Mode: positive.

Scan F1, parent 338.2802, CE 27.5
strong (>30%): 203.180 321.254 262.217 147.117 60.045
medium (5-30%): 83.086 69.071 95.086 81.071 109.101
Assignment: Best ion formula, uncertain: C19H36N3O2+. Estimated probability 0.88.
Peak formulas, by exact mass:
  60.045 C2H6NO+
  69.071 C5H9+
  81.071 C6H9+
  83.086 C6H11+
  95.086 C7H11+
  109.101 C8H13+
  147.117 C11H15+
  203.180 C15H23+
  262.217 C17H28NO+
  321.254 C19H33N2O2+

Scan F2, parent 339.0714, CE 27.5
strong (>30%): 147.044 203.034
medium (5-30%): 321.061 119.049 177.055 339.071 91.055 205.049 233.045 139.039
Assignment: Likely formula C15H14O9 ([M+H]+, ion C15H15O9+). Estimated probability 0.92.
Peak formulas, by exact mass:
  91.055 C7H7+
  119.049 C8H7O+
  139.039 C7H7O3+
  147.044 C9H7O2+
  177.055 C10H9O3+
  203.034 C11H7O4+
  205.049 C11H9O4+
  233.045 C12H9O5+
  321.061 C15H13O8+
  339.071 precursor
Ranked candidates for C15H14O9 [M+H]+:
  O=C(O)CC(C(=O)O)C(O)(C(=O)O)C(=O)C=Cc1ccc(O)cc1: 0.24
  not listed: 0.76

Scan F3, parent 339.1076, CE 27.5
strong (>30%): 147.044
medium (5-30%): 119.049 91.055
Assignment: The ion is C16H19O8+. Estimated probability 1.00.
Peak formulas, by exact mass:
  91.055 C7H7+
  119.049 C8H7O+
  147.044 C9H7O2+

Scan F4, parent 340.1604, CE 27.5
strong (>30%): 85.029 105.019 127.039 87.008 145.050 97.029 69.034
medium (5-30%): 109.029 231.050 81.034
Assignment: Likely formula C13H22O9 ([M+NH4]+, ion C13H26NO9+). Estimated probability 0.99.
Peak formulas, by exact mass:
  69.034 C4H5O+
  81.034 C5H5O+
  85.029 C4H5O2+
  87.008 C3H3O3+
  97.029 C5H5O2+
  105.019 C3H5O4+
  109.029 C6H5O2+
  127.039 C6H7O3+
  145.050 C6H9O4+
Ranked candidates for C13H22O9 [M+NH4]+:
  CCCCOC1OC(COC(=O)CC(=O)O)C(O)C(O)C1O (in silico): 0.11
  CC(C)COC1OC(COC(=O)CC(=O)O)C(O)C(O)C1O (in silico): 0.03
  not listed: 0.86

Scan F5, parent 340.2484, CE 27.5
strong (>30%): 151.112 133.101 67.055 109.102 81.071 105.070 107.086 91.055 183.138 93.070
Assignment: Likely formula C19H30O4 ([M+NH4]+, ion C19H34NO4+). Estimated probability 0.96.
Peak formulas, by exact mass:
  67.055 C5H7+
  81.071 C6H9+
  91.055 C7H7+
  93.070 C7H9+
  105.070 C8H9+
  107.086 C8H11+
  109.102 C8H13+
  133.101 C10H13+
  151.112 C10H15O+
  183.138 C11H19O2+

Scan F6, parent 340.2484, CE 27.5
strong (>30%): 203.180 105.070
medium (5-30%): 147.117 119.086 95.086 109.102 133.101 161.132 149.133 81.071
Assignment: Likely formula C19H30O4 ([M+NH4]+, ion C19H34NO4+). Estimated probability 0.99.
Peak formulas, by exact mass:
  81.071 C6H9+
  95.086 C7H11+
  105.070 C8H9+
  109.102 C8H13+
  119.086 C9H11+
  133.101 C10H13+
  147.117 C11H15+
  149.133 C11H17+
  161.132 C12H17+
  203.180 C15H23+

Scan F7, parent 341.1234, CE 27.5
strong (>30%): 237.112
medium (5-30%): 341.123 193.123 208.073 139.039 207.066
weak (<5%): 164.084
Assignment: Best ion formula, uncertain: C16H21O8+. Estimated probability 0.79.
Peak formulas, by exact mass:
  139.039 C7H7O3+
  193.123 C12H17O2+
  207.066 C11H11O4+
  237.112 C13H17O4+
  341.123 precursor

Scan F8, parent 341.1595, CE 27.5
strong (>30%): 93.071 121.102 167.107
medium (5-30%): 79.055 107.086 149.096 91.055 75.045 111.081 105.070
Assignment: The ion is C17H25O7+. Estimated probability 0.98.
Peak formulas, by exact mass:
  75.045 C3H7O2+
  79.055 C6H7+
  91.055 C7H7+
  93.071 C7H9+
  105.070 C8H9+
  107.086 C8H11+
  111.081 C7H11O+
  121.102 C9H13+
  149.096 C10H13O+
  167.107 C10H15O2+

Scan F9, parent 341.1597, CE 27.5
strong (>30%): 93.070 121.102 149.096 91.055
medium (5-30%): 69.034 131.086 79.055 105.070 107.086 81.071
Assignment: The ion is C17H25O7+. Estimated probability 0.98.
Peak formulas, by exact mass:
  69.034 C4H5O+
  79.055 C6H7+
  81.071 C6H9+
  91.055 C7H7+
  93.070 C7H9+
  105.070 C8H9+
  107.086 C8H11+
  121.102 C9H13+
  131.086 C10H11+
  149.096 C10H13O+

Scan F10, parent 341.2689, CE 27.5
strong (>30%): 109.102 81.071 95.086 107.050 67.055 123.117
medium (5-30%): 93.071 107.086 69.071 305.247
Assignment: The ion is C20H37O4+. Estimated probability 1.00.
Peak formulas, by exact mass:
  67.055 C5H7+
  69.071 C5H9+
  81.071 C6H9+
  93.071 C7H9+
  95.086 C7H11+
  107.050 C7H7O+
  107.086 C8H11+
  109.102 C8H13+
  123.117 C9H15+

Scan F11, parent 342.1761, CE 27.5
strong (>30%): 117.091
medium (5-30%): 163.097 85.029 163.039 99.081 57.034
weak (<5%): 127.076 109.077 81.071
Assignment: Likely formula C13H24O9 ([M+NH4]+, ion C13H28NO9+). Estimated probability 0.97.
Peak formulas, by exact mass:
  57.034 C3H5O+
  81.071 C6H9+
  85.029 C4H5O2+
  99.081 C6H11O+
  117.091 C6H13O2+
  127.076 C7H11O2+
  163.039 C9H7O3+
  163.097 C7H15O4+

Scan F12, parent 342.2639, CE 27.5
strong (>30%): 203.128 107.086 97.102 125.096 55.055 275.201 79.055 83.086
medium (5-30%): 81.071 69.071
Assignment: Likely formula C19H32O4 ([M+NH4]+, ion C19H36NO4+). Estimated probability 0.96.
Peak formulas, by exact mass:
  55.055 C4H7+
  69.071 C5H9+
  79.055 C6H7+
  81.071 C6H9+
  83.086 C6H11+
  97.102 C7H13+
  107.086 C8H11+
  125.096 C8H13O+
  203.128 C10H19O4+
  275.201 C18H27O2+

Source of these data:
Study organism: Biancaea decapetala
Acquired on: Q Exactive
Project: Reference metabolome of Biancaea decapetala, several tissues, redundant spectra removed
